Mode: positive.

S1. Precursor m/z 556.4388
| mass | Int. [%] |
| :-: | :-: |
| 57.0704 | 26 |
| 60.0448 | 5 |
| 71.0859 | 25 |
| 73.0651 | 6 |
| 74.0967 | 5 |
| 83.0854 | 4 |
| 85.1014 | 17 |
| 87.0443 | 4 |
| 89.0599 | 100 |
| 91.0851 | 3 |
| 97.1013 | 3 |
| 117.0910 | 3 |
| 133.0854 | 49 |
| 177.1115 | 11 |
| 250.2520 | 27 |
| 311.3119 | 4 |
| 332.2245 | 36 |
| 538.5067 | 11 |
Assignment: Composition C32H62NO4S+; not identified further. RT 1346 s.
Peak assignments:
- 332.2245: C17H34NO3S+
- 250.2520: C17H32N+
- 85.1014: C6H13+
- 74.0967: C4H12N+
- 73.0651: C4H9O+
- 71.0859: C5H11+
- 60.0448: C2H6NO+
- 57.0704: C4H9+
Ranked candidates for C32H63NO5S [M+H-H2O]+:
- CCCCCCCCCCCCC=CC(O)C(CS(=O)(=O)O)NC(=O)CCCCCCCCCCCCCC 0.25
- not listed 0.75

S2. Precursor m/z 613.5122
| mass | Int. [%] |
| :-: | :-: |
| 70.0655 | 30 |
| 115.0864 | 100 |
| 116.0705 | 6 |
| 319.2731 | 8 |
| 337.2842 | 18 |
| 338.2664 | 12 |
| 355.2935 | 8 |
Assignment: C35H69N2O6+; most likely C35H68N2O6 as [M+H]+. No structure assigned. RT 1350 s.
Peak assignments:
- 337.2842: C20H37N2O2+
- 319.2731: C20H35N2O+
- 116.0705: C5H10NO2+
- 115.0864: C5H11N2O+
- 70.0655: C4H8N+
Ranked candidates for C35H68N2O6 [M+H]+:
- CC(C)CCCCCCCCCC(O)CC(=O)OC(CCCCCCCCCC(C)C)CC(=O)NC(CCCN)C(=O)O (in silico) 0.13
- not listed 0.87

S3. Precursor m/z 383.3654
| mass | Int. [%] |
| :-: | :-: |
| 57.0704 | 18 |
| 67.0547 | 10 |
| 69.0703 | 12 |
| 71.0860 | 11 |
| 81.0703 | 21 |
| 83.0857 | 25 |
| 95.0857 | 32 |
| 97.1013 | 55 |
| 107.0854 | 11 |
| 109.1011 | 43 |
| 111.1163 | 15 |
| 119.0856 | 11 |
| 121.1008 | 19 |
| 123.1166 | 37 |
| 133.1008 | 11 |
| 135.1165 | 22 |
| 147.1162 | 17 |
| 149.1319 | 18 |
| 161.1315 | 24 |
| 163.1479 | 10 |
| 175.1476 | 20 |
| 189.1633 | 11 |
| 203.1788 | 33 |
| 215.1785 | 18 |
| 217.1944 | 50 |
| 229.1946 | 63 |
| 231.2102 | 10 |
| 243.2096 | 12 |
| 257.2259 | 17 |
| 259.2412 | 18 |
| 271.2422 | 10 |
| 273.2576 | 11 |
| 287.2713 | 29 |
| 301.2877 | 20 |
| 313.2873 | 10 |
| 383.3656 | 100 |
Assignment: Composition C28H47+; not identified further. RT 1352 s.
Peak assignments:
- 383.3656: C28H47+ precursor
- 313.2873: C23H37+ loss of C5H10
- 301.2877: C22H37+ loss of C6H10
- 273.2576: C20H33+
- 271.2422: C20H31+
- 259.2412: C19H31+
- 257.2259: C19H29+
- 243.2096: C18H27+
- 231.2102: C17H27+
- 229.1946: C17H25+
- 217.1944: C16H25+
- 215.1785: C16H23+
- 203.1788: C15H23+
- 189.1633: C14H21+
- 175.1476: C13H19+
- 163.1479: C12H19+
- 161.1315: C12H17+
- 149.1319: C11H17+
- 147.1162: C11H15+
- 135.1165: C10H15+
- 133.1008: C10H13+
- 123.1166: C9H15+
- 121.1008: C9H13+
- 119.0856: C9H11+
- 111.1163: C8H15+
- 109.1011: C8H13+
- 107.0854: C8H11+
- 97.1013: C7H13+
- 95.0857: C7H11+
- 83.0857: C6H11+
- 81.0703: C6H9+
- 71.0860: C5H11+
- 69.0703: C5H9+
- 67.0547: C5H7+
- 57.0704: C4H9+

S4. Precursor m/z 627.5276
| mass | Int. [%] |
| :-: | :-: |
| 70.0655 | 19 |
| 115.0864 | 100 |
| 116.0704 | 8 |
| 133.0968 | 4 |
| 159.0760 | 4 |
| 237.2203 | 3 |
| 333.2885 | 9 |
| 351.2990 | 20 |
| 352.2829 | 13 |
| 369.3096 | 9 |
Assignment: C36H71N2O6+; most likely C36H70N2O6 as [M+H]+. No structure assigned. RT 1348 s.
Peak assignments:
- 369.3096: C21H41N2O3+
- 352.2829: C21H38NO3+
- 351.2990: C21H39N2O2+
- 333.2885: C21H37N2O+
- 159.0760: C6H11N2O3+
- 116.0704: C5H10NO2+
- 115.0864: C5H11N2O+
- 70.0655: C4H8N+

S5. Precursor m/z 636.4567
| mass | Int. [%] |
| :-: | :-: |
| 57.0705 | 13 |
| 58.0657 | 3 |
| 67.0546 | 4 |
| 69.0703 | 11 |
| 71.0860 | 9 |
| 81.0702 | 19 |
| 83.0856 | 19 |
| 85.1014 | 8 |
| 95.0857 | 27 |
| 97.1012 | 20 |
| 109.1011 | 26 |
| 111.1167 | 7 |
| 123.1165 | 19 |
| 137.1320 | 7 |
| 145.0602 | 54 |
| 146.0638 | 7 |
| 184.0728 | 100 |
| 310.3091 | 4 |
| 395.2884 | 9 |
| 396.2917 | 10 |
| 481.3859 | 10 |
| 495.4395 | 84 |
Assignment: Composition C33H67NO8P+; not identified further. Class: Glycerophospholipids. RT 1348 s.
Peak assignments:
- 495.4395: C31H59O4+
- 310.3091: C20H40NO+
- 184.0728: C5H15NO4P+
- 137.1320: C10H17+
- 123.1165: C9H15+
- 111.1167: C8H15+
- 109.1011: C8H13+
- 97.1012: C7H13+
- 95.0857: C7H11+
- 85.1014: C6H13+
- 83.0856: C6H11+
- 81.0702: C6H9+
- 71.0860: C5H11+
- 69.0703: C5H9+
- 57.0705: C4H9+

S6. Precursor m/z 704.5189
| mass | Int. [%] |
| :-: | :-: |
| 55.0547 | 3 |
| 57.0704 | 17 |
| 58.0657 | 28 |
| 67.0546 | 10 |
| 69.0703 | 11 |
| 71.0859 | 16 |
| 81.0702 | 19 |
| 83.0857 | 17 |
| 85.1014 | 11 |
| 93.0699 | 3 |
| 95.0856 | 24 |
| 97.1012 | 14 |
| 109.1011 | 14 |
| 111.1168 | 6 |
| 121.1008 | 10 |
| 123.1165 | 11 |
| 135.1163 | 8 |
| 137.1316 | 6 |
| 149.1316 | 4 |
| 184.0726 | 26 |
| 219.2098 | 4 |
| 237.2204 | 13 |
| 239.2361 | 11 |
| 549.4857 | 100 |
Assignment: C38H75NO8P+; most likely C38H74NO8P as [M+H]+. No structure assigned. Class: Glycerophospholipids. RT 1355 s.
Peak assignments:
- 549.4857: C35H65O4+
- 239.2361: C16H31O+
- 237.2204: C16H29O+
- 184.0726: C5H15NO4P+
- 137.1316: C10H17+
- 135.1163: C10H15+
- 123.1165: C9H15+
- 121.1008: C9H13+
- 111.1168: C8H15+
- 109.1011: C8H13+
- 97.1012: C7H13+
- 95.0856: C7H11+
- 85.1014: C6H13+
- 83.0857: C6H11+
- 81.0702: C6H9+
- 71.0859: C5H11+
- 69.0703: C5H9+
- 67.0546: C5H7+
- 58.0657: C3H8N+
- 57.0704: C4H9+
Ranked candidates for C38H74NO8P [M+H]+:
- CCCCCCC=CCCCCCCCC(=O)OC(COC(=O)CCCCCCCCCCCCCCC)COP(=O)(O)OCCNC 0.45
- CCCCC=CCCCCCCCC(=O)OC(COC(=O)CCCCCCCCCCCCCCCCC)COP(=O)(O)OCCNC 0.03
- not listed 0.52

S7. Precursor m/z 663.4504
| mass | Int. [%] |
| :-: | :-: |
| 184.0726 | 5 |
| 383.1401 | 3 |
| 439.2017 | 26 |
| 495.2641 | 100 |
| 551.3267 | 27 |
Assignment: Level 2: Tris(2,4-di-tert-butylphenyl)phosphate | C42H63O4P | [M+H]+ | CC(C)(C)c1ccc(OP(=O)(Oc2ccc(C(C)(C)C)cc2C(C)(C)C)Oc2ccc(C(C)(C)C)cc2C(C)(C)C)c(C(C)(C)C)c1 No standard was run, so an isomer is possible. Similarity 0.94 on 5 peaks. RT 1349 s.
Peak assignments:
- 551.3267: C34H48O4P+
- 495.2641: C30H40O4P+
- 439.2017: C26H32O4P+
- 383.1401: C22H24O4P+

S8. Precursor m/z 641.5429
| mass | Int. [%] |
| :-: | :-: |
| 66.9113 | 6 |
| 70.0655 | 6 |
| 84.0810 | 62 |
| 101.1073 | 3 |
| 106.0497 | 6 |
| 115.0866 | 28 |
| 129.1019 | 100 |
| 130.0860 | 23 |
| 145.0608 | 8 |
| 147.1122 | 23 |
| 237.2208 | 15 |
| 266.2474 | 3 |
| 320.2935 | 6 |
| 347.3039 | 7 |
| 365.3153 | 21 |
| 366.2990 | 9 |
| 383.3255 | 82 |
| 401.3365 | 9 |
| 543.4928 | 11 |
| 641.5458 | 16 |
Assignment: C37H73N2O6+; most likely C37H72N2O6 as [M+H]+. No structure assigned. Class: Carboxylic acids and derivatives. RT 1355 s.
Peak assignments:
- 641.5458: C37H73N2O6+ precursor
- 401.3365: C22H45N2O4+
- 383.3255: C22H43N2O3+
- 366.2990: C22H40NO3+
- 365.3153: C22H41N2O2+
- 347.3039: C22H39N2O+
- 320.2935: C21H38NO+
- 237.2208: C16H29O+
- 147.1122: C6H15N2O2+
- 145.0608: C5H9N2O3+
- 130.0860: C6H12NO2+
- 129.1019: C6H13N2O+
- 115.0866: C5H11N2O+
- 106.0497: C3H8NO3+
- 84.0810: C5H10N+
- 70.0655: C4H8N+

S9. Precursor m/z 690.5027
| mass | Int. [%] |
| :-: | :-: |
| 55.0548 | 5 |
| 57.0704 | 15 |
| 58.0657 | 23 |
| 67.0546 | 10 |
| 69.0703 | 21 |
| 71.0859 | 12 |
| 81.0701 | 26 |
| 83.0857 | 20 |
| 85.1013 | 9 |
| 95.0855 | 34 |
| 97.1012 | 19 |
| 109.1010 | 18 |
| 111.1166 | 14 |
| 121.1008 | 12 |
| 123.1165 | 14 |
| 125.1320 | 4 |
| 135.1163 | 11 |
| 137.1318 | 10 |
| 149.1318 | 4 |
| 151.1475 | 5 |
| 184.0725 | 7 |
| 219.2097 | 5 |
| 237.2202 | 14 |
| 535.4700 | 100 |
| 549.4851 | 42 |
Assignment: Composition C37H73NO8P+; not identified further. Class: Glycerophospholipids. RT 1346 s.
Peak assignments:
- 549.4851: C35H65O4+
- 535.4700: C34H63O4+
- 237.2202: C16H29O+
- 219.2097: C16H27+
- 184.0725: C5H15NO4P+
- 151.1475: C11H19+
- 149.1318: C11H17+
- 137.1318: C10H17+
- 135.1163: C10H15+
- 123.1165: C9H15+
- 121.1008: C9H13+
- 111.1166: C8H15+
- 109.1010: C8H13+
- 97.1012: C7H13+
- 95.0855: C7H11+
- 85.1013: C6H13+
- 83.0857: C6H11+
- 81.0701: C6H9+
- 71.0859: C5H11+
- 69.0703: C5H9+
- 67.0546: C5H7+
- 58.0657: C3H8N+
- 57.0704: C4H9+
- 55.0548: C4H7+

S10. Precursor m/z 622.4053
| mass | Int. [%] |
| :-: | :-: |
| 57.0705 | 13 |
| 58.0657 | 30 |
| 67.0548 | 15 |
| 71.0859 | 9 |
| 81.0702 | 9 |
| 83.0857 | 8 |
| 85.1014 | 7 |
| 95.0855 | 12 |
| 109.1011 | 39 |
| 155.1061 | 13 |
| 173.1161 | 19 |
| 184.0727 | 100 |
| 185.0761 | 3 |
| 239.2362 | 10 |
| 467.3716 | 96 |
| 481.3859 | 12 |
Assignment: Composition C31H61NO9P+; not identified further. RT 1351 s.
Peak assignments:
- 467.3716: C28H51O5+
- 239.2362: C16H31O+
- 184.0727: C5H15NO4P+
- 173.1161: C9H17O3+
- 155.1061: C9H15O2+
- 109.1011: C8H13+
- 95.0855: C7H11+
- 85.1014: C6H13+
- 83.0857: C6H11+
- 81.0702: C6H9+
- 71.0859: C5H11+
- 67.0548: C5H7+
- 58.0657: C3H8N+
- 57.0705: C4H9+

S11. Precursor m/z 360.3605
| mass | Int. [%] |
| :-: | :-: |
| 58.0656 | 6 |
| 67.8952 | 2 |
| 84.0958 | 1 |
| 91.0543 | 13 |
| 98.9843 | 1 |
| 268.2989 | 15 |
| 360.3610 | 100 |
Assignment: [M]+ of C25H46N: Cetalkonium, CCCCCCCCCCCCCCCC[N+](C)(C)Cc1ccccc1, or an isomer much like it. Class: Benzene and substituted derivatives. RT 1354 s.
Peak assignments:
- 360.3610: C25H46N+ precursor
- 268.2989: C18H38N+ loss of C7H8
- 91.0543: C7H7+
- 58.0656: C3H8N+
Ranked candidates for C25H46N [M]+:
- Cetalkonium, CCCCCCCCCCCCCCCC[N+](C)(C)Cc1ccccc1 0.96
- not listed 0.04

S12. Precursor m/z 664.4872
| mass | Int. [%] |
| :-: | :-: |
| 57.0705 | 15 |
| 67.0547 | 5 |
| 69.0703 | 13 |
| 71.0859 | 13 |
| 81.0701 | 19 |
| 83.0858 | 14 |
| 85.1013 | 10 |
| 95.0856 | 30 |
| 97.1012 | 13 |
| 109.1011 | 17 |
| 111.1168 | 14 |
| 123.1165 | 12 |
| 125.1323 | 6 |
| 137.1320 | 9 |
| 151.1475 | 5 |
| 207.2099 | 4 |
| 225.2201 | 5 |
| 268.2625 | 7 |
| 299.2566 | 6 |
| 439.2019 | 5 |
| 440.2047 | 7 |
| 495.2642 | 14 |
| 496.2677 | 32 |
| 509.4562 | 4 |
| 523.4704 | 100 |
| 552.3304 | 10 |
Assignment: phosphatidylethanolamine; PE 30:0; C35H70NO8P; [M+H]+. Sum composition; the individual chains are not resolved. RT 1351 s.
Peak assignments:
- 523.4704: C33H63O4+
- 509.4562: C32H61O4+
- 299.2566: C18H35O3+
- 268.2625: C17H34NO+
- 225.2201: C15H29O+
- 207.2099: C15H27+
- 151.1475: C11H19+
- 137.1320: C10H17+
- 125.1323: C9H17+
- 123.1165: C9H15+
- 111.1168: C8H15+
- 109.1011: C8H13+
- 97.1012: C7H13+
- 95.0856: C7H11+
- 85.1013: C6H13+
- 83.0858: C6H11+
- 81.0701: C6H9+
- 71.0859: C5H11+
- 69.0703: C5H9+
- 67.0547: C5H7+
- 57.0705: C4H9+

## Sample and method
Organism: Planococcus maritimus
Mass spectrometer: Q Exactive Plus
Preparation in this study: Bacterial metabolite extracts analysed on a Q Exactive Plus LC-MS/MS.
Setting: Wadden Sea isolate
Material: bacterial metabolite extract
Dataset: microbeMASST submission MPI Bremen
Tags: Bacteria, Metabolite extract
